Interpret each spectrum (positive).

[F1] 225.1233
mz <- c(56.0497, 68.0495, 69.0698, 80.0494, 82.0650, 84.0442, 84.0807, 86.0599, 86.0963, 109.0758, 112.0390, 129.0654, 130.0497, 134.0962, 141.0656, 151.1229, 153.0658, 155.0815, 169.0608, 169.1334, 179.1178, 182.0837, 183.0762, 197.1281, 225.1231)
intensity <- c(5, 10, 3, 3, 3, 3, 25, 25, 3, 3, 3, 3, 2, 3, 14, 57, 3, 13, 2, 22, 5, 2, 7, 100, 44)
label <- c("C3H6N+", "C4H6N+", NA, NA, NA, NA, "C5H10N+", "C4H8NO+", NA, NA, NA, NA, NA, NA, "C6H9N2O2+", "C9H15N2+", NA, "C7H11N2O2+", NA, "C9H17N2O+", "C10H15N2O+", NA, "C8H11N2O3+", "C10H17N2O2+", "C11H17N2O3+ (precursor)")
Annotation?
The ion is C11H17N2O3+. RT 20 s.

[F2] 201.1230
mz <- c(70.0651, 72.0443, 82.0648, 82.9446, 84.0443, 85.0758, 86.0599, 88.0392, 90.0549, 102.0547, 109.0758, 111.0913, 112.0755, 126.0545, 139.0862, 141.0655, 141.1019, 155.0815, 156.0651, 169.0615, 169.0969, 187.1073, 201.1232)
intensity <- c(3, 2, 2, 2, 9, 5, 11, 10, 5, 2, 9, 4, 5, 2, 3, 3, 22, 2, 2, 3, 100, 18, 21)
label <- c(NA, NA, NA, NA, "C4H6NO+", "C4H9N2+", "C4H8NO+", "C3H6NO2+", "C3H8NO2+", NA, "C6H9N2+", NA, "C6H10NO+", NA, NA, NA, "C7H13N2O+", NA, NA, NA, "C8H13N2O2+", "C8H15N2O3+", "C9H17N2O3+ (precursor)")
Annotation?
Ion formula probably C9H17N2O3+. RT 19 s.

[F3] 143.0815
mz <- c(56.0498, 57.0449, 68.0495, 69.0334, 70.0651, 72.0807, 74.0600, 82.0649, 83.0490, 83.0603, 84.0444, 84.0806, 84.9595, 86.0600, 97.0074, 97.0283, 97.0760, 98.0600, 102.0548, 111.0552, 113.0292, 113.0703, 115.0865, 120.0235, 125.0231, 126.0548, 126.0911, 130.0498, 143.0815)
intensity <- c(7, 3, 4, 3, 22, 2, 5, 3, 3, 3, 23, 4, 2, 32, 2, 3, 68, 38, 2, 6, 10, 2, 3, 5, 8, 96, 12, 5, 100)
label <- c("C3H6N+", NA, NA, NA, "C4H8N+", NA, "C3H8NO+", NA, NA, NA, "C4H6NO+", "C5H10N+", NA, "C4H8NO+", NA, NA, "C5H9N2+", "C5H8NO+", NA, "C5H7N2O+", NA, NA, NA, NA, NA, "C6H8NO2+", NA, NA, "C6H11N2O2+ (precursor)")
What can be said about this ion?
The ion is C6H11N2O2+. RT 21 s.

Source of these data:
Organism or sample type: Labrenzia alba
Acquired on: Q Exactive Plus
Preparation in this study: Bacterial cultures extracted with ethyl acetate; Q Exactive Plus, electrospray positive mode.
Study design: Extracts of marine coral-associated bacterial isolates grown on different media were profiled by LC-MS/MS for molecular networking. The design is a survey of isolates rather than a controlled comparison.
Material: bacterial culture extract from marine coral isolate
Extract: ethyl acetate
Method: Q Exactive Plus, positive ESI
Study: 18 Bacterial Strains 03092020
